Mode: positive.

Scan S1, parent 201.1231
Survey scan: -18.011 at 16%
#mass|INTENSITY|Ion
55.0542|27|C4H7+
56.0493|31|C3H6N+
69.0697|29|C5H9+
70.0284|65|C3H4NO+
72.0807|76|C4H10N+
74.0236|34|C2H4NO2+
74.0600|16|C3H8NO+
84.0439|32|C4H6NO+
86.0236|16|C3H4NO2+
86.0962|100|C5H12N+
96.0806|37|C6H10N+
100.0384|13|C4H6NO2+
130.0493|17|C5H8NO3+ loss of C4H9N
155.1176|16|C8H15N2O+ loss of CH2O2
184.0906|18|
The ion is C9H17N2O3+. Possibly formed in the source. RT = 522 s CE 50.

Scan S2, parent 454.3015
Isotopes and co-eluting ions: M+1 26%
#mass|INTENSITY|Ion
70.0650|100|C4H8N+
84.0807|12|C5H10N+
86.0966|6|C5H12N+
129.1022|6|C6H13N2O+
130.0863|6|C6H12NO2+
147.1125|10|C6H15N2O2+
183.1491|7|C10H19N2O+
226.1558|4|
244.1652|26|C11H22N3O3+
The ion is C22H40N5O5+. Likely class: Polypeptides. RT = 523 s CE 50.

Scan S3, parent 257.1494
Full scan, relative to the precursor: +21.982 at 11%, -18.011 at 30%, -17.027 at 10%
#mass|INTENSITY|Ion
70.0650|31|C4H8N+
73.0302|7|
84.0808|27|C5H10N+
98.0600|30|C5H8NO+
98.0962|100|C6H12N+
126.0548|11|C6H8NO2+
155.0901|7|
174.1485|8|C9H20NO2+ loss of C3HNO2
Ion C12H21N2O4+, likely [M+H]+ of C12H20N2O4; structure open. Likely class: Carboxylic acids and derivatives. RT = 523 s CE 50.
Chance of each structure for C12H20N2O4 [M+H]+: CCC(C)C(NC(=O)CN1CCCC1=O)C(=O)O, p=0.10; CC(C)CC(NC(=O)C1CCCN1C=O)C(=O)O (in silico), p=0.06; CCC(C)C(NC(=O)C1CCCN1C=O)C(=O)O (in silico), p=0.05; CC(C)CC(NC(=O)CN1CCCC1=O)C(=O)O, p=0.03; none of these, p=0.76

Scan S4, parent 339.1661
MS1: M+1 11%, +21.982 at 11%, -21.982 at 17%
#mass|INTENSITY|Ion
95.0602|20|C5H7N2+
107.0604|28|C6H7N2+
119.0603|33|C7H7N2+
121.0761|21|C7H9N2+
122.0709|25|C6H8N3+
134.0713|69|C7H8N3+
135.0551|27|C7H7N2O+
136.0868|55|C7H10N3+
147.0549|31|C8H7N2O+
164.0817|100|C8H10N3O+
293.1603|32|C14H21N4O3+ loss of CH2O2
Ion C15H23N4O5+, likely [M+H]+ of C15H22N4O5; structure open. Likely class: Carboxylic acids and derivatives. RT = 522 s CE 50.

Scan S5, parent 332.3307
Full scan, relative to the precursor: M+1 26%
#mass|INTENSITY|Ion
58.0650|36|C3H8N+
65.0384|2|
86.0964|9|C5H12N+
91.0541|100|C7H7+
123.0920|2|
139.9632|3|
240.2683|23|C16H34N+ loss of C7H8
332.3299|33|C23H42N+ precursor
The ion is C23H42N+. Likely class: Benzene and substituted derivatives. RT = 523 s CE 50.

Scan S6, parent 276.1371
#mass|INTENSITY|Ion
56.0495|12|C3H6N+
74.0599|7|C3H8NO+
84.0806|100|C5H10N+
85.0838|35|
86.0961|15|C5H12N+
91.0543|10|C7H7+
111.0553|8|C5H7N2O+
111.0923|6|C6H11N2+
120.0806|7|C8H10N+
129.1023|16|C6H13N2O+
139.0865|44|C7H11N2O+
175.0878|6|
195.1123|80|C10H15N2O2+ loss of CH7NOS
212.1392|17|C10H18N3O2+ loss of CH4OS
234.1996|5|
259.1125|9|
259.1444|12|
276.1365|9|C11H22N3O3S+ precursor
Formula C11H21N3O3S ([M+H]+), rings plus double bonds: 3. No structure assigned. RT = 522 s CE 50.

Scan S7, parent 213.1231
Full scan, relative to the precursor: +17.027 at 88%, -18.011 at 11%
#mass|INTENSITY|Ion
58.0652|26|C3H8N+
70.0650|100|C4H8N+
84.0805|11|C5H10N+
116.0711|12|C5H10NO2+ loss of C5H7NO
139.1232|12|C8H15N2+ loss of C2H2O3
Ion C10H17N2O3+, likely [M+H]+ of C10H16N2O3; structure open. Likely class: Carboxylic acids and derivatives. RT = 522 s CE 50.
Chance of each structure for C10H16N2O3 [M+H]+: Pro-Pro, O=C(O)C1CCCN1C(=O)C1CCCN1, p=0.13; none of these, p=0.87

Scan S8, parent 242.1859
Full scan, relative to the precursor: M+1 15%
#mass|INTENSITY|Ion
70.0651|16|C4H8N+
72.0808|16|C4H10N+
84.0807|89|C5H10N+
85.0395|37|C3H5N2O+
86.0963|69|C5H12N+
103.8878|15|
112.0760|36|C6H10NO+
113.1075|40|C6H13N2+
141.1022|51|C7H13N2O+
152.1442|25|C10H18N+ loss of C2H6N2O2
197.1646|40|C11H21N2O+ loss of CH3NO
225.1233|22|
225.1600|100|C12H21N2O2+ loss of NH3
242.1851|23|C12H24N3O2+ precursor
Ion C12H24N3O2+, likely [M+H]+ of C12H23N3O2; structure open. RT = 522 s CE 50.
Chance of each structure for C12H23N3O2 [M+H]+: 3-(4-aminobutyl)-6-(2-methylpropyl)piperazine-2,5-dione, CC(C)CC1NC(=O)C(CCCCN)NC1=O, p=0.22; 3-(4-aminobutyl)-6-[(2S)-butan-2-yl]piperazine-2,5-dione, CCC(C)C1NC(=O)C(CCCCN)NC1=O (in silico), p=0.10; none of these, p=0.68

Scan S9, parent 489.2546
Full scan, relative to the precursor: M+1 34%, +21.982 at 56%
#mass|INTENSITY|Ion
70.0651|22|C4H8N+
72.0807|100|C4H10N+
84.0444|41|C4H6NO+
86.0963|84|C5H12N+
102.0546|31|C4H8NO2+
118.0513|14|
129.0662|12|C5H9N2O2+
215.1395|30|C10H19N2O3+
247.1274|18|
248.8821|13|
271.8918|12|
Ion C21H37N4O9+, likely [M+H]+ of C21H36N4O9; structure open. Likely class: Polypeptides. RT = 523 s CE 50.

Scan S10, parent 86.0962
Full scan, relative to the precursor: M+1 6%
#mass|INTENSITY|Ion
41.0385|18|C3H5+ loss of C2H7N
42.0337|2|
43.0541|16|C3H7+ loss of C2H5N
44.0494|51|C2H6N+ loss of C3H6
57.0571|5|
58.0650|5|C3H8N+ loss of C2H4
68.0494|7|
69.0333|2|
69.0697|20|C5H9+ loss of NH3
86.0963|100|C5H12N+ precursor
The ion is C5H12N+. RT = 523 s CE 50.

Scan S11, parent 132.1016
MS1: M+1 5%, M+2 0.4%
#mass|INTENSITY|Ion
41.0385|5|C3H5+ loss of C3H9NO2
43.0542|3|
44.0494|12|C2H6N+ loss of C4H8O2
57.0333|8|C3H5O+ loss of C3H9NO
58.0286|4|
58.0652|4|
68.0493|39|C4H6N+ loss of C2H8O2
69.0698|6|C5H9+ loss of CH5NO2
86.0599|80|C4H8NO+ loss of C2H6O
86.0963|100|C5H12N+ loss of CH2O2
132.1017|3|C6H14NO2+ precursor
The ion is C6H14NO2+. Likely class: Carboxylic acids and derivatives. Possibly formed in the source. RT = 522 s CE 50.

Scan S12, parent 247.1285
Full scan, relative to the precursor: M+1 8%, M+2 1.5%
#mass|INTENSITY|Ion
69.0699|4|C5H9+
70.0286|26|C3H4NO+
70.0650|7|C4H8N+
74.0235|33|C2H4NO2+
86.0963|100|C5H12N+
88.0393|5|C3H6NO2+
132.1018|15|C6H14NO2+
155.1178|5|C8H15N2O+ loss of C2H4O4
201.1234|13|C9H17N2O3+ loss of CH2O2
The ion is C10H19N2O5+. RT = 522 s CE 50.

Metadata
Instrument: Thermo Orbitrap Exploris 240
Run type: pooled QC
Run details: material: Bacterial cells
Title: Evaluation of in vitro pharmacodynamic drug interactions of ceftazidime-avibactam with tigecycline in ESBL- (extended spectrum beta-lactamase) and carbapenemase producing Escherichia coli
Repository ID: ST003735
